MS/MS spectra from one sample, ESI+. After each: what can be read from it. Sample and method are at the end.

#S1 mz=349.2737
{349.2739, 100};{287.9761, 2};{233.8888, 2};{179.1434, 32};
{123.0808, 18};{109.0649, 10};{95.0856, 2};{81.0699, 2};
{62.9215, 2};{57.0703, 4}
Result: The ion is C22H37O3+. Confidence 1.00. Eluted at 18.8 min.

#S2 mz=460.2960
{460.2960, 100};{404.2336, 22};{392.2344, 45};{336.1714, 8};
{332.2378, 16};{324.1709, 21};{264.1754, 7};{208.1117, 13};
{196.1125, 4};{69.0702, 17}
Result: Ion C29H38N3O2+, likely [M+H]+ of C29H37N3O2; structure open. Confidence 0.98. Eluted at 18.1 min.
Chance of each structure for C29H37N3O2 [M+H]+: C=CC(C)(C)c1[nH]c2c(C=CC(=C)C)cc(CC=C(C)C)cc2c1CC1N=C(O)C(C)N=C1O (in silico): 0.07 | C=CC(C)(C)c1[nH]c2c(C=CC(=C)C)c(CC=C(C)C)ccc2c1CC1NC(=O)C(C)NC1=O (in silico): 0.05 | C=CC(C)(C)c1[nH]c2ccc(C=CC(=C)C)c(CC=C(C)C)c2c1CC1NC(=O)C(C)NC1=O (in silico): 0.03 | not listed: 0.85

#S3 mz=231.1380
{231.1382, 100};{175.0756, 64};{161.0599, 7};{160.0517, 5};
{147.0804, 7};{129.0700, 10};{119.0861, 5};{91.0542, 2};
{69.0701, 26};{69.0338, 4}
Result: Ion C15H19O2+, likely [M+H]+ of C15H18O2; structure open. Confidence 0.79. Eluted at 18.7 min.

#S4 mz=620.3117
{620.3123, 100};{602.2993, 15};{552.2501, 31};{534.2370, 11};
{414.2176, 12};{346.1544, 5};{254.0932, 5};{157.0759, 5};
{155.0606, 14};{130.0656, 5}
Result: The ion is C38H42N3O5+. Confidence 0.98. Eluted at 18.5 min.
Chance of each structure for C38H41N3O5 [M+H]+: C=CC(C)(C)c1[nH]c2ccccc2c1C=C1NC(=O)C2(CC(C)C=CC2C=Cc2c(O)cc(CC=C(C)C)c(O)c2C=O)NC1=O: 0.19 | C=CC(C)(C)c1[nH]c2ccccc2c1C=C1NC(=O)C2(CC(C=Cc3c(O)cc(CC=C(C)C)c(O)c3C=O)C=CC2C)NC1=O: 0.05 | not listed: 0.76

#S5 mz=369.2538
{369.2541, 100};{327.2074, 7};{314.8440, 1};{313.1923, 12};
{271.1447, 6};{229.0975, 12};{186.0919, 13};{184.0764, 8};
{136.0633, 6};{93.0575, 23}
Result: Formula only (level 4): C23H32N2O2, [M+H]+. Eluted at 18.7 min.

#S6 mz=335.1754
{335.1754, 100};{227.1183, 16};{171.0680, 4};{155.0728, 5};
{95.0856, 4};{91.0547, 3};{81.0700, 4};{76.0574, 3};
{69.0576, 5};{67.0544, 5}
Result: Ion C21H23N2O2+, likely [M+H]+ of C21H22N2O2; structure open. Confidence 0.88. Eluted at 17.9 min.
Chance of each structure for C21H22N2O2 [M+H]+: strychnine, O=C1CC2OCC=C3CN4CCC56c7ccccc7N1C5C2C3CC46: 0.26 | COc1ccc(C2Nc3ccccc3NC3=C2C(=O)CC(C)C3)cc1: 0.04 | Eurotiumin E, COc1ccc(Cc2ncc(Cc3ccc(OC)cc3)c(C)n2)cc1: 0.03 | not listed: 0.67

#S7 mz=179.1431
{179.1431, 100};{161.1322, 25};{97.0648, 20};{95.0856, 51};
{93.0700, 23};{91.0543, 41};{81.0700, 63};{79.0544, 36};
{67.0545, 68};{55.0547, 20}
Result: The ion is C12H19O+. Confidence 1.00. Eluted at 18.3 min.

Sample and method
Organism: Camellia sinensis
Mass spectrometer: Thermo Q-Exactive Focus
Preparation in this study: Tea extracts and fungal cultures analysed by LC-MS/MS on a Thermo Q-Exactive Focus; technical injections of each product.
Material: dark tea leaves
Time: 2 years storage
Factory: Hunan Baishaxi Tea Factory Co. Ltd
Treatment: Fuzhuan brick tea
Study: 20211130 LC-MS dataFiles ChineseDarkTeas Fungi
Keywords: Chinese dark teas, fungi
